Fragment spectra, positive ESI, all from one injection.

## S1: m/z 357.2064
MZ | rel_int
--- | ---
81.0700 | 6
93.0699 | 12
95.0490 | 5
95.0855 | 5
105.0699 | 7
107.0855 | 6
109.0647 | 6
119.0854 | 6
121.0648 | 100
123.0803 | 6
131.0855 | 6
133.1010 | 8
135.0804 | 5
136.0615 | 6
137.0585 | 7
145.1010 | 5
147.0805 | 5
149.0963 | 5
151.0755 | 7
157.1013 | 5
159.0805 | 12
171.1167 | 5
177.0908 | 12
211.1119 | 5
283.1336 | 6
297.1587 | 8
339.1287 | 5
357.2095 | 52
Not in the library, but it fragments like 17alpha-Ethinylestradiol-3-methylether (C#CC1(O)CCC2C3CCc4cc(OC)ccc4C3CCC21C) offset by +46.0055 = +CH2O2. Ion C22H29O4+, neutral C22H28O4. The link is tentative. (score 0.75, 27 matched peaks). tR 6.2 min.
Annotated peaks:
  m/z 81.0700 C6H9+
  m/z 93.0699 C7H9+
  m/z 95.0855 C7H11+
  m/z 105.0699 C8H9+
  m/z 107.0855 C8H11+
  m/z 109.0647 C7H9O+
  m/z 119.0854 C9H11+
  m/z 121.0648 C8H9O+
  m/z 123.0803 C8H11O+
  m/z 131.0855 C10H11+
  m/z 133.1010 C10H13+
  m/z 135.0804 C9H11O+
  m/z 145.1010 C11H13+
  m/z 147.0805 C10H11O+
  m/z 149.0963 C10H13O+
  m/z 151.0755 C9H11O2+
  m/z 159.0805 C11H11O+
  m/z 171.1167 C13H15+
  m/z 177.0908 C11H13O2+
  m/z 211.1119 C15H15O+
  m/z 283.1336 C18H19O3+ (C4H10O lost)
  m/z 357.2095 C22H29O4+ precursor

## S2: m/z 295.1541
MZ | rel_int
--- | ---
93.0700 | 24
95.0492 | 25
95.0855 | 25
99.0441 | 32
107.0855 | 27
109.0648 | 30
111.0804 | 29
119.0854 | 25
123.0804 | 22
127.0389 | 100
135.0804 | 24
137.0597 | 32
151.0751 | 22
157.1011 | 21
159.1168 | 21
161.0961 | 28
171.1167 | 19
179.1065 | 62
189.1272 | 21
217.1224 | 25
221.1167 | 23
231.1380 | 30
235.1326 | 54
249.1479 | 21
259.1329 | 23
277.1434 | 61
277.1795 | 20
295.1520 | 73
No annotation. tR 6.2 min.

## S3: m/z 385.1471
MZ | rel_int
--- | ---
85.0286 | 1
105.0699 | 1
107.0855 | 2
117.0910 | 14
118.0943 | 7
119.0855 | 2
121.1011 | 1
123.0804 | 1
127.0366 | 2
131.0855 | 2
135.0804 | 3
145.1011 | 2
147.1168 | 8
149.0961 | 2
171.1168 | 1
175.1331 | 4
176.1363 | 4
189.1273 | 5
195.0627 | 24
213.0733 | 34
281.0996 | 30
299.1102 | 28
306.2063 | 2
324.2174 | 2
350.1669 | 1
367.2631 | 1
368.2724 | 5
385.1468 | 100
Likely formula C16H26O9 ([M+Na]+, ion C16H26NaO9+). Confidence 0.99. tR 6.2 min.
Annotated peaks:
  m/z 85.0286 C4H5O2+
  m/z 107.0855 C8H11+
  m/z 117.0910 C6H13O2+
  m/z 119.0855 C9H11+
  m/z 127.0366 C4H8NaO3+
  m/z 131.0855 C10H11+
  m/z 135.0804 C9H11O+
  m/z 145.1011 C11H13+
  m/z 147.1168 C11H15+
  m/z 149.0961 C10H13O+
  m/z 175.1331 C9H19O3+
  m/z 189.1273 C13H17O+
  m/z 195.0627 C8H12NaO4+
  m/z 213.0733 C8H14NaO5+
  m/z 281.0996 C12H18NaO6+
  m/z 299.1102 C12H20NaO7+ (C4H6O2 lost)
  m/z 385.1468 C16H26NaO9+ precursor
Possible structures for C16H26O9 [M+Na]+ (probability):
  CC(O)CC(=O)OC(C)CC(=O)OC(C)CC(=O)OC(C)CC(=O)O 0.46
  CCC(O)C(=O)OC(CC)C(=O)OC(CC)C(=O)OC(CC)C(=O)O 0.04
  other 0.50

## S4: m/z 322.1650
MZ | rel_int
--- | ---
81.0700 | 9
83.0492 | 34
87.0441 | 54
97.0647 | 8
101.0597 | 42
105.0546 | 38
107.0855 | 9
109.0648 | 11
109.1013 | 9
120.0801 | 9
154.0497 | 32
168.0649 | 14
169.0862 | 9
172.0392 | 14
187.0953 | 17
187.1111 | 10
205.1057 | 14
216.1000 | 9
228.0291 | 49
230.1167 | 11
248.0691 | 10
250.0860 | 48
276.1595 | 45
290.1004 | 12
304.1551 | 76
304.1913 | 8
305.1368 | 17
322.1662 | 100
Composition C17H24NO5+; not identified further. Confidence 0.99. tR 6.2 min.
Annotated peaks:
  m/z 81.0700 C6H9+
  m/z 83.0492 C5H7O+
  m/z 87.0441 C4H7O2+
  m/z 97.0647 C6H9O+
  m/z 101.0597 C5H9O2+
  m/z 105.0546 C4H9O3+
  m/z 107.0855 C8H11+
  m/z 109.0648 C7H9O+
  m/z 109.1013 C8H13+
  m/z 120.0801 C8H10N+
  m/z 154.0497 C7H8NO3+
  m/z 168.0649 C8H10NO3+
  m/z 169.0862 C9H13O3+
  m/z 172.0392 C10H6NO2+
  m/z 187.1111 C13H15O+
  m/z 230.1167 C14H16NO2+ (C3H8O3 lost)
  m/z 276.1595 C16H22NO3+ (CH2O2 lost)
  m/z 304.1551 C17H22NO4+ (H2O lost)
  m/z 322.1662 C17H24NO5+ precursor

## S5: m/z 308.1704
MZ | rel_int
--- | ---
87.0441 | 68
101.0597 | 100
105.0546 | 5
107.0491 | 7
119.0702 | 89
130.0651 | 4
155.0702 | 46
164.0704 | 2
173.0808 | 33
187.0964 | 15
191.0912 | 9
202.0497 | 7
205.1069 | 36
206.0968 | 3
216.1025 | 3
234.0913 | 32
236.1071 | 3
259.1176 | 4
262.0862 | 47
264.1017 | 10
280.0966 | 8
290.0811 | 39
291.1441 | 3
Likely formula C13H22O7 ([M+NH4]+, ion C13H26NO7+). Confidence 0.99. tR 6.3 min.
Annotated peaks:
  m/z 87.0441 C4H7O2+
  m/z 101.0597 C5H9O2+
  m/z 105.0546 C4H9O3+
  m/z 107.0491 C7H7O+
  m/z 119.0702 C5H11O3+
  m/z 155.0702 C8H11O3+
  m/z 173.0808 C8H13O4+
  m/z 187.0964 C9H15O4+
  m/z 191.0912 C8H15O5+
  m/z 205.1069 C9H17O5+
  m/z 259.1176 C12H19O6+ (CH7NO lost)
Possible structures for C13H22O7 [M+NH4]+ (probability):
  COC(=O)CC(C)OC(=O)CC(C)OC(=O)CC(C)O 0.14
  other 0.86

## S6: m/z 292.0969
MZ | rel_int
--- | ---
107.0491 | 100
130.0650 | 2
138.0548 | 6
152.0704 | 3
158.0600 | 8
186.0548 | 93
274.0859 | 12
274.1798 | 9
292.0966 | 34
Likely formula C18H13NO3 ([M+H]+, ion C18H14NO3+). Confidence 0.77. tR 6.3 min.
Annotated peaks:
  m/z 107.0491 C7H7O+
  m/z 138.0548 C7H8NO2+
  m/z 158.0600 C10H8NO+
  m/z 186.0548 C11H8NO2+
  m/z 274.0859 C18H12NO2+ (H2O lost)
  m/z 292.0966 C18H14NO3+ precursor

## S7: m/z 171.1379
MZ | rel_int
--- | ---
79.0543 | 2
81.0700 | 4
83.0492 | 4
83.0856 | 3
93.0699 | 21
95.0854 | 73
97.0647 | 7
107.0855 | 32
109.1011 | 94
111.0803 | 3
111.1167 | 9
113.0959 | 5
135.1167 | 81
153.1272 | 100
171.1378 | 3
Likely formula C10H18O2 ([M+H]+, ion C10H19O2+). Confidence 0.98. tR 6.3 min.
Annotated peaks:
  m/z 81.0700 C6H9+ (C4H10O2 lost)
  m/z 93.0699 C7H9+ (C3H10O2 lost)
  m/z 95.0854 C7H11+ (C3H8O2 lost)
  m/z 97.0647 C6H9O+ (C4H10O lost)
  m/z 107.0855 C8H11+ (C2H8O2 lost)
  m/z 109.1011 C8H13+ (C2H6O2 lost)
  m/z 111.1167 C8H15+ (C2H4O2 lost)
  m/z 113.0959 C7H13O+ (C3H6O lost)
  m/z 135.1167 C10H15+ (2 H2O lost)
  m/z 153.1272 C10H17O+ (H2O lost)
  m/z 171.1378 C10H19O2+ precursor
Possible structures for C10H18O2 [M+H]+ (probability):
  3-propan-2-ylheptane-2,6-dione, CC(=O)CCC(C(C)=O)C(C)C 0.21
  delta-Decalactone, CCCCCC1CCCC(=O)O1 0.08
  decane-2,9-dione, CC(=O)CCCCCCC(C)=O 0.04
  other 0.67

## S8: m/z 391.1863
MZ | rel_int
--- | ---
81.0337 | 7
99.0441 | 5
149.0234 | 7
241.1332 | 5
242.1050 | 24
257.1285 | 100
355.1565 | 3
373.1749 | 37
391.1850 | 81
Likely formula C20H26N2O6 ([M+H]+, ion C20H27N2O6+). Confidence 0.76. tR 6.3 min.
Annotated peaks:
  m/z 81.0337 C5H5O+
  m/z 99.0441 C5H7O2+
  m/z 149.0234 C8H5O3+
  m/z 241.1332 C15H17N2O+
  m/z 242.1050 C14H14N2O2+•
  m/z 257.1285 C15H17N2O2+
  m/z 373.1749 C20H25N2O5+ (H2O lost)
  m/z 391.1850 C20H27N2O6+ precursor

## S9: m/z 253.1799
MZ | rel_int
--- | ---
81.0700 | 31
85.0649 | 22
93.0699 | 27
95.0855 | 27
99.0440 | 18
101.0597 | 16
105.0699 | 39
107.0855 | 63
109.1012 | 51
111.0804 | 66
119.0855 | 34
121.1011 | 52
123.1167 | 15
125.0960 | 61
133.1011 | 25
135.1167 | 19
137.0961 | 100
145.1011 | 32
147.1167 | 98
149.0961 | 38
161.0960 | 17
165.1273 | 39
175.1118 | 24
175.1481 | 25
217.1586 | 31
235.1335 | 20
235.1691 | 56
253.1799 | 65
Composition C15H25O3+; not identified further. Confidence 1.00. tR 6.3 min.
Annotated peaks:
  m/z 81.0700 C6H9+
  m/z 85.0649 C5H9O+
  m/z 93.0699 C7H9+
  m/z 95.0855 C7H11+
  m/z 99.0440 C5H7O2+
  m/z 101.0597 C5H9O2+
  m/z 105.0699 C8H9+
  m/z 107.0855 C8H11+
  m/z 109.1012 C8H13+
  m/z 111.0804 C7H11O+
  m/z 119.0855 C9H11+
  m/z 123.1167 C9H15+
  m/z 125.0960 C8H13O+
  m/z 133.1011 C10H13+
  m/z 135.1167 C10H15+
  m/z 137.0961 C9H13O+
  m/z 147.1167 C11H15+
  m/z 149.0961 C10H13O+
  m/z 165.1273 C11H17O+ (C4H8O2 lost)
  m/z 175.1118 C12H15O+ (C3H10O2 lost)
  m/z 175.1481 C13H19+ (C2H6O3 lost)
  m/z 217.1586 C15H21O+ (2 H2O lost)
  m/z 235.1691 C15H23O2+ (H2O lost)
  m/z 253.1799 C15H25O3+ precursor

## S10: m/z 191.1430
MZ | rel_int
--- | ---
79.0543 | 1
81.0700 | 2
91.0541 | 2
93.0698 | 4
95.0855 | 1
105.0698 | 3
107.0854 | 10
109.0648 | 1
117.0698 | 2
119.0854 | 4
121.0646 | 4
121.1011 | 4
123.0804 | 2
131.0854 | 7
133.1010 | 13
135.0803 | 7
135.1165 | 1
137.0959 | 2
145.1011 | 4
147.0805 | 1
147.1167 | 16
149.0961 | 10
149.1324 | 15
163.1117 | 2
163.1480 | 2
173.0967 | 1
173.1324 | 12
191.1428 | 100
Composition C13H19O+; not identified further. Confidence 1.00. tR 6.3 min.
Annotated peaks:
  m/z 79.0543 C6H7+
  m/z 81.0700 C6H9+
  m/z 91.0541 C7H7+
  m/z 93.0698 C7H9+ (C6H10O lost)
  m/z 95.0855 C7H11+ (C6H8O lost)
  m/z 105.0698 C8H9+ (C5H10O lost)
  m/z 107.0854 C8H11+ (C5H8O lost)
  m/z 109.0648 C7H9O+ (C6H10 lost)
  m/z 117.0698 C9H9+ (C4H10O lost)
  m/z 119.0854 C9H11+ (C4H8O lost)
  m/z 121.0646 C8H9O+ (C5H10 lost)
  m/z 123.0804 C8H11O+ (C5H8 lost)
  m/z 131.0854 C10H11+ (C3H8O lost)
  m/z 133.1010 C10H13+ (C3H6O lost)
  m/z 135.0803 C9H11O+ (C4H8 lost)
  m/z 135.1165 C10H15+ (C3H4O lost)
  m/z 137.0959 C9H13O+ (C4H6 lost)
  m/z 145.1011 C11H13+ (C2H6O lost)
  m/z 147.0805 C10H11O+ (C3H8 lost)
  m/z 147.1167 C11H15+ (C2H4O lost)
  m/z 149.0961 C10H13O+ (C3H6 lost)
  m/z 149.1324 C11H17+ (C2H2O lost)
  m/z 163.1117 C11H15O+ (C2H4 lost)
  m/z 163.1480 C12H19+ (CO lost)
  m/z 173.1324 C13H17+ (H2O lost)
  m/z 191.1428 C13H19O+ precursor

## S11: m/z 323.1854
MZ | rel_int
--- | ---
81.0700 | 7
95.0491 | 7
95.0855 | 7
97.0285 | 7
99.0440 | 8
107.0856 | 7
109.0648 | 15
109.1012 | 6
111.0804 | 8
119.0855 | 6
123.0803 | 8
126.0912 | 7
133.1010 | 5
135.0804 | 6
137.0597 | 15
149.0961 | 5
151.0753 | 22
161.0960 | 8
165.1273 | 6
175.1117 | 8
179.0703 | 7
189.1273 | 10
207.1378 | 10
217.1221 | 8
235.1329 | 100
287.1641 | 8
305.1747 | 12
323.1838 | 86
Composition C18H27O5+; not identified further. Confidence 1.00. tR 6.3 min.
Annotated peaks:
  m/z 81.0700 C6H9+
  m/z 95.0491 C6H7O+
  m/z 95.0855 C7H11+
  m/z 97.0285 C5H5O2+
  m/z 99.0440 C5H7O2+
  m/z 107.0856 C8H11+
  m/z 109.0648 C7H9O+
  m/z 109.1012 C8H13+
  m/z 111.0804 C7H11O+
  m/z 119.0855 C9H11+
  m/z 123.0803 C8H11O+
  m/z 133.1010 C10H13+
  m/z 135.0804 C9H11O+
  m/z 137.0597 C8H9O2+
  m/z 149.0961 C10H13O+
  m/z 151.0753 C9H11O2+
  m/z 161.0960 C11H13O+
  m/z 165.1273 C11H17O+
  m/z 175.1117 C12H15O+
  m/z 179.0703 C10H11O3+
  m/z 189.1273 C13H17O+
  m/z 207.1378 C13H19O2+
  m/z 217.1221 C14H17O2+
  m/z 235.1329 C14H19O3+ (C4H8O2 lost)
  m/z 287.1641 C18H23O3+ (2 H2O lost)
  m/z 305.1747 C18H25O4+ (H2O lost)
  m/z 323.1838 C18H27O5+ precursor

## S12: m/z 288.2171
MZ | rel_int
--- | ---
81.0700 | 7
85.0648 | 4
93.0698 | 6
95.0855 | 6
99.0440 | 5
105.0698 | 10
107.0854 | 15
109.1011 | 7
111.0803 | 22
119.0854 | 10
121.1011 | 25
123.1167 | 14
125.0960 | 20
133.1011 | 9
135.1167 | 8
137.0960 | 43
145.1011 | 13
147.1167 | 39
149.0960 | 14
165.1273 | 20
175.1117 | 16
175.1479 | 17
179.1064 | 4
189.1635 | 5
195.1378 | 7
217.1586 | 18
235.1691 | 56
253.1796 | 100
Composition C15H30NO4+; not identified further. Confidence 1.00. tR 6.3 min.
Annotated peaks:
  m/z 81.0700 C6H9+
  m/z 85.0648 C5H9O+
  m/z 93.0698 C7H9+
  m/z 95.0855 C7H11+
  m/z 99.0440 C5H7O2+
  m/z 105.0698 C8H9+
  m/z 107.0854 C8H11+
  m/z 109.1011 C8H13+
  m/z 111.0803 C7H11O+
  m/z 119.0854 C9H11+
  m/z 123.1167 C9H15+
  m/z 125.0960 C8H13O+
  m/z 133.1011 C10H13+
  m/z 135.1167 C10H15+
  m/z 137.0960 C9H13O+
  m/z 145.1011 C11H13+
  m/z 147.1167 C11H15+
  m/z 149.0960 C10H13O+
  m/z 175.1117 C12H15O+
  m/z 175.1479 C13H19+
  m/z 189.1635 C14H21+ (CH9NO4 lost)
  m/z 195.1378 C12H19O2+ (C3H11NO2 lost)
  m/z 217.1586 C15H21O+ (H9NO3 lost)
  m/z 235.1691 C15H23O2+ (2 H2O + NH3 lost)
  m/z 253.1796 C15H25O3+ (H2O + NH3 lost)

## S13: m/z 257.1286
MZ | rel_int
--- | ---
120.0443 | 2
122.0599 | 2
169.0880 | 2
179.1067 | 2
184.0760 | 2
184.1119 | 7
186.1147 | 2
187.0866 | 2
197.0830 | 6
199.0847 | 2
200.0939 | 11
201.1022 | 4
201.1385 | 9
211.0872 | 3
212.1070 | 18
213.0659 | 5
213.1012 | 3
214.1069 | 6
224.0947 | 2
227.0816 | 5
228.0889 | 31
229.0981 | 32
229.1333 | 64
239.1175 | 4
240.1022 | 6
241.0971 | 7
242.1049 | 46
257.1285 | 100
Composition C15H17N2O2+; not identified further. Confidence 1.00. tR 6.4 min.
Annotated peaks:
  m/z 184.1119 C13H14N+ (C2H3NO2 lost)
  m/z 200.0939 C12H12N2O+•
  m/z 201.1022 C12H13N2O+ (C3H4O lost)
  m/z 201.1385 C13H17N2+ (C2O2 lost)
  m/z 212.1070 C14H14NO+ (CH3NO lost)
  m/z 213.0659 C12H9N2O2+ (C3H8 lost)
  m/z 213.1012 C13H13N2O+ (C2H4O lost)
  m/z 227.0816 C13H11N2O2+ (C2H6 lost)
  m/z 228.0889 C13H12N2O2+•
  m/z 229.0981 C13H13N2O2+ (C2H4 lost)
  m/z 229.1333 C14H17N2O+ (CO lost)
  m/z 239.1175 C15H15N2O+ (H2O lost)
  m/z 240.1022 C15H14NO2+ (NH3 lost)
  m/z 241.0971 C14H13N2O2+ (CH4 lost)
  m/z 242.1049 C14H14N2O2+•
  m/z 257.1285 C15H17N2O2+ precursor

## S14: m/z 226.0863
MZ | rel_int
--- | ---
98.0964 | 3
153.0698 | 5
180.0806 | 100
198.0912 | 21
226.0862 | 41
Likely formula C14H11NO2 ([M+H]+, ion C14H12NO2+). Confidence 0.95. tR 6.4 min.
Annotated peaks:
  m/z 153.0698 C12H9+ (C2H3NO2 lost)
  m/z 180.0806 C13H10N+ (CH2O2 lost)
  m/z 198.0912 C13H12NO+ (CO lost)
  m/z 226.0862 C14H12NO2+ precursor
Possible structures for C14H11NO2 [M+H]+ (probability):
  6-[(E)-2-phenylethenyl]pyridine-2-carboxylic acid, O=C(O)c1cccc(C=Cc2ccccc2)n1 0.43
  5-[(E)-2-phenylethenyl]pyridine-2-carboxylic acid, O=C(O)c1ccc(C=Cc2ccccc2)cn1 0.05
  other 0.52

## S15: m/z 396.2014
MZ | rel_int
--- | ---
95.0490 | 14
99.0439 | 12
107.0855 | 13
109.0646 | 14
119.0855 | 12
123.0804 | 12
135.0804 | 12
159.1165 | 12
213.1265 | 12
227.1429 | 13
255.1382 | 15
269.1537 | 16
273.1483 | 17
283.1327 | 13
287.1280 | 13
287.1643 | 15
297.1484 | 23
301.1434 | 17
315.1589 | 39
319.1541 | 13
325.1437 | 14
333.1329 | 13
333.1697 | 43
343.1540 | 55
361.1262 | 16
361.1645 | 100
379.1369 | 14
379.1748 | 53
Likely formula C20H26O7 ([M+NH4]+, ion C20H30NO7+). Confidence 0.95. tR 6.4 min.
Annotated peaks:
  m/z 95.0490 C6H7O+
  m/z 99.0439 C5H7O2+
  m/z 107.0855 C8H11+
  m/z 109.0646 C7H9O+
  m/z 119.0855 C9H11+
  m/z 123.0804 C8H11O+
  m/z 135.0804 C9H11O+
  m/z 159.1165 C12H15+
  m/z 213.1265 C15H17O+
  m/z 227.1429 C16H19O+
  m/z 255.1382 C17H19O2+
  m/z 269.1537 C18H21O2+
  m/z 273.1483 C17H21O3+
  m/z 283.1327 C18H19O3+
  m/z 287.1280 C17H19O4+
  m/z 287.1643 C18H23O3+
  m/z 297.1484 C19H21O3+ (CH9NO4 lost)
  m/z 301.1434 C18H21O4+ (C2H9NO3 lost)
  m/z 315.1589 C19H23O4+ (CH7NO3 lost)
  m/z 319.1541 C18H23O5+ (C2H7NO2 lost)
  m/z 325.1437 C20H21O4+ (H9NO3 lost)
  m/z 333.1329 C18H21O6+ (C2H9NO lost)
  m/z 333.1697 C19H25O5+ (CH5NO2 lost)
  m/z 343.1540 C20H23O5+ (2 H2O + NH3 lost)
  m/z 361.1645 C20H25O6+ (H2O + NH3 lost)
  m/z 379.1748 C20H27O7+ (NH3 lost)

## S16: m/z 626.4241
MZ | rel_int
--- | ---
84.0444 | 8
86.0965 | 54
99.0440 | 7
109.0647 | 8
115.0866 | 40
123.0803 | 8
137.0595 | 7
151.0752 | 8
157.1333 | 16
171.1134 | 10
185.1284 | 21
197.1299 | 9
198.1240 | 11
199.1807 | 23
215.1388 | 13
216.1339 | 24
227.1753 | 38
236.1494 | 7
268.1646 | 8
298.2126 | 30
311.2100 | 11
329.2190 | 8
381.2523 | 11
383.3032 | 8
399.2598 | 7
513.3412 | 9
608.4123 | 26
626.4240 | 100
Likely formula C30H55N7O7 ([M+H]+, ion C30H56N7O7+). Likely class: Carboxylic acids and derivatives. Confidence 0.93. tR 6.4 min.
Annotated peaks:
  m/z 84.0444 C4H6NO+
  m/z 86.0965 C5H12N+
  m/z 99.0440 C5H7O2+
  m/z 109.0647 C7H9O+
  m/z 115.0866 C5H11N2O+
  m/z 123.0803 C8H11O+
  m/z 137.0595 C8H9O2+
  m/z 151.0752 C9H11O2+
  m/z 157.1333 C8H17N2O+
  m/z 171.1134 C8H15N2O2+
  m/z 185.1284 C9H17N2O2+
  m/z 198.1240 C9H16N3O2+
  m/z 199.1807 C11H23N2O+
  m/z 215.1388 C10H19N2O3+
  m/z 216.1339 C9H18N3O3+
  m/z 227.1753 C12H23N2O2+
  m/z 236.1494 C10H22NO5+
  m/z 268.1646 C13H22N3O3+
  m/z 298.2126 C15H28N3O3+
  m/z 329.2190 C15H29N4O4+
  m/z 399.2598 C19H35N4O5+
  m/z 608.4123 C30H54N7O6+ (H2O lost)
  m/z 626.4240 C30H56N7O7+ precursor

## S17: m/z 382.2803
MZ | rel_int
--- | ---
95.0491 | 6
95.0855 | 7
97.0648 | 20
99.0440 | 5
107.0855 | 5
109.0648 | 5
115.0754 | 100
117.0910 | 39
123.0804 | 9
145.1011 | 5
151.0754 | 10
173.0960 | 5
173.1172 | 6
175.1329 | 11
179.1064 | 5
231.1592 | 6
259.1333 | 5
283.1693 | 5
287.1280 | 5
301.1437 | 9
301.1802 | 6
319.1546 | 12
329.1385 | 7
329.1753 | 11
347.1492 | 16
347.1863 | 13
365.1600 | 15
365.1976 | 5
Likely formula C18H36O7 ([M+NH4]+, ion C18H40NO7+). Confidence 0.92. tR 6.4 min.
Annotated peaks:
  m/z 95.0491 C6H7O+
  m/z 95.0855 C7H11+
  m/z 97.0648 C6H9O+
  m/z 99.0440 C5H7O2+
  m/z 107.0855 C8H11+
  m/z 109.0648 C7H9O+
  m/z 115.0754 C6H11O2+
  m/z 117.0910 C6H13O2+
  m/z 123.0804 C8H11O+
  m/z 145.1011 C11H13+
  m/z 151.0754 C9H11O2+
  m/z 173.0960 C12H13O+
  m/z 173.1172 C9H17O3+
  m/z 175.1329 C9H19O3+
  m/z 179.1064 C11H15O2+

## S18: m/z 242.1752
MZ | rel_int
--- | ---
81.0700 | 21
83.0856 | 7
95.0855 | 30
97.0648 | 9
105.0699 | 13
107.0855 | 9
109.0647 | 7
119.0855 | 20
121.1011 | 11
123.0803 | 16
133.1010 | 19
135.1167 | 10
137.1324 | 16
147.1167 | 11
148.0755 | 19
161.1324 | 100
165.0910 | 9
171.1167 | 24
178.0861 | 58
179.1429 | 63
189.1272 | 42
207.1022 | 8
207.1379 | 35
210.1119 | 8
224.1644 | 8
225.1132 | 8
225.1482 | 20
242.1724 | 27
Composition C13H24NO3+; not identified further. Confidence 0.99. tR 6.4 min.
Annotated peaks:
  m/z 81.0700 C6H9+
  m/z 83.0856 C6H11+
  m/z 95.0855 C7H11+
  m/z 97.0648 C6H9O+
  m/z 105.0699 C8H9+
  m/z 107.0855 C8H11+
  m/z 109.0647 C7H9O+
  m/z 119.0855 C9H11+
  m/z 123.0803 C8H11O+
  m/z 133.1010 C10H13+
  m/z 135.1167 C10H15+
  m/z 137.1324 C10H17+
  m/z 147.1167 C11H15+ (C2H9NO3 lost)
  m/z 161.1324 C12H17+ (CH7NO3 lost)
  m/z 165.0910 C10H13O2+ (C3H11NO lost)
  m/z 171.1167 C13H15+ (H9NO3 lost)
  m/z 179.1429 C12H19O+ (CH5NO2 lost)
  m/z 189.1272 C13H17O+ (2 H2O + NH3 lost)
  m/z 207.1379 C13H19O2+ (H2O + NH3 lost)
  m/z 224.1644 C13H22NO2+ (H2O lost)
  m/z 225.1482 C13H21O3+ (NH3 lost)
  m/z 242.1724 C13H24NO3+ precursor

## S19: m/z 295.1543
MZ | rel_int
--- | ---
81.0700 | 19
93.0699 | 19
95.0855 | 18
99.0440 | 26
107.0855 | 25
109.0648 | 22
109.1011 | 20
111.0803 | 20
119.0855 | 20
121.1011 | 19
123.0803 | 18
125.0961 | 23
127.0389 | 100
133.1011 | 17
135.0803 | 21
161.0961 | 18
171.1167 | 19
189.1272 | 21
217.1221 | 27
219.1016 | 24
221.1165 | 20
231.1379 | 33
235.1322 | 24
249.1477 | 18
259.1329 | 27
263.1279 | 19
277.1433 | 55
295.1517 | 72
No confident match or formula. tR 6.5 min.

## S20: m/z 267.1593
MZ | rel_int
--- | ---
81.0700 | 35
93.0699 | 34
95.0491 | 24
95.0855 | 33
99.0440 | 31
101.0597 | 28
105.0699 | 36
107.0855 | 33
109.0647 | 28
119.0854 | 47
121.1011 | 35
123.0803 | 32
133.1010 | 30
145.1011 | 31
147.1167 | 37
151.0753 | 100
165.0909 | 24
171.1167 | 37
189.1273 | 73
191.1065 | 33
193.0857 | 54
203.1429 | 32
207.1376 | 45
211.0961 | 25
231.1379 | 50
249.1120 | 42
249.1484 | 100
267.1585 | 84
Composition C15H23O4+; not identified further. Confidence 1.00. tR 6.5 min.
Annotated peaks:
  m/z 81.0700 C6H9+
  m/z 93.0699 C7H9+
  m/z 95.0491 C6H7O+
  m/z 95.0855 C7H11+
  m/z 99.0440 C5H7O2+
  m/z 101.0597 C5H9O2+
  m/z 105.0699 C8H9+
  m/z 107.0855 C8H11+
  m/z 109.0647 C7H9O+
  m/z 119.0854 C9H11+
  m/z 123.0803 C8H11O+
  m/z 133.1010 C10H13+
  m/z 145.1011 C11H13+
  m/z 147.1167 C11H15+
  m/z 151.0753 C9H11O2+
  m/z 165.0909 C10H13O2+
  m/z 171.1167 C13H15+ (C2H8O4 lost)
  m/z 189.1273 C13H17O+ (C2H6O3 lost)
  m/z 191.1065 C12H15O2+ (C3H8O2 lost)
  m/z 193.0857 C11H13O3+ (C4H10O lost)
  m/z 203.1429 C14H19O+ (CH2O2 + H2O lost)
  m/z 207.1376 C13H19O2+ (C2H4O2 lost)
  m/z 211.0961 C11H15O4+ (C4H8 lost)
  m/z 231.1379 C15H19O2+ (2 H2O lost)
  m/z 249.1484 C15H21O3+ (H2O lost)
  m/z 267.1585 C15H23O4+ precursor

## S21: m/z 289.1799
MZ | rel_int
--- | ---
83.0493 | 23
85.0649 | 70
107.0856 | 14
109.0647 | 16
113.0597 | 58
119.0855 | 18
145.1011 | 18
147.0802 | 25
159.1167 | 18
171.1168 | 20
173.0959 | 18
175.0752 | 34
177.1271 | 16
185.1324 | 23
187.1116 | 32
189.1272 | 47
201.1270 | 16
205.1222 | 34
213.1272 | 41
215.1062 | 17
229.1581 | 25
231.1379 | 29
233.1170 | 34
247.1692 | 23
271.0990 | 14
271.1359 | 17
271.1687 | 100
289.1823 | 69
Not annotated. tR 6.5 min.

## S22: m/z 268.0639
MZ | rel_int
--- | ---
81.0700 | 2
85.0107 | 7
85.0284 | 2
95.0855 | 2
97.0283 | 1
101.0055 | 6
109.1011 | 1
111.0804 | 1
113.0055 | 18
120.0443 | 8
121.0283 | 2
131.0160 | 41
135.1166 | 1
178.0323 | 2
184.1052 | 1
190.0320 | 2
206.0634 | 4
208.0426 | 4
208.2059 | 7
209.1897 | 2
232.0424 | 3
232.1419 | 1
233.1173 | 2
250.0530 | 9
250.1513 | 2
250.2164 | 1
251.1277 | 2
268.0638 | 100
Composition C12H14NO4S+; not identified further. Confidence 0.97. tR 6.5 min.
Annotated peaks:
  m/z 81.0700 C6H9+
  m/z 85.0107 C4H5S+
  m/z 85.0284 C4H5O2+
  m/z 101.0055 C4H5OS+
  m/z 113.0055 C5H5OS+
  m/z 120.0443 C7H6NO+
  m/z 121.0283 C7H5O2+
  m/z 131.0160 C5H7O2S+
  m/z 178.0323 C9H8NOS+ (C3H6O3 lost)
  m/z 190.0320 C10H8NOS+ (C2H6O3 lost)
  m/z 206.0634 C11H12NOS+ (CH2O3 lost)
  m/z 208.0426 C10H10NO2S+ (C2H4O2 lost)
  m/z 232.0424 C12H10NO2S+ (2 H2O lost)
  m/z 250.0530 C12H12NO3S+ (H2O lost)
  m/z 268.0638 C12H14NO4S+ precursor

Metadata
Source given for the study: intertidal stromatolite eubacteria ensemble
Acquired on: Q Exactive
Sample: setting: stromatolite barrage pool; site: S10; method: C18 reverse phase, positive ESI, Q Exactive; material: pool water (dissolved organic matter)
Title: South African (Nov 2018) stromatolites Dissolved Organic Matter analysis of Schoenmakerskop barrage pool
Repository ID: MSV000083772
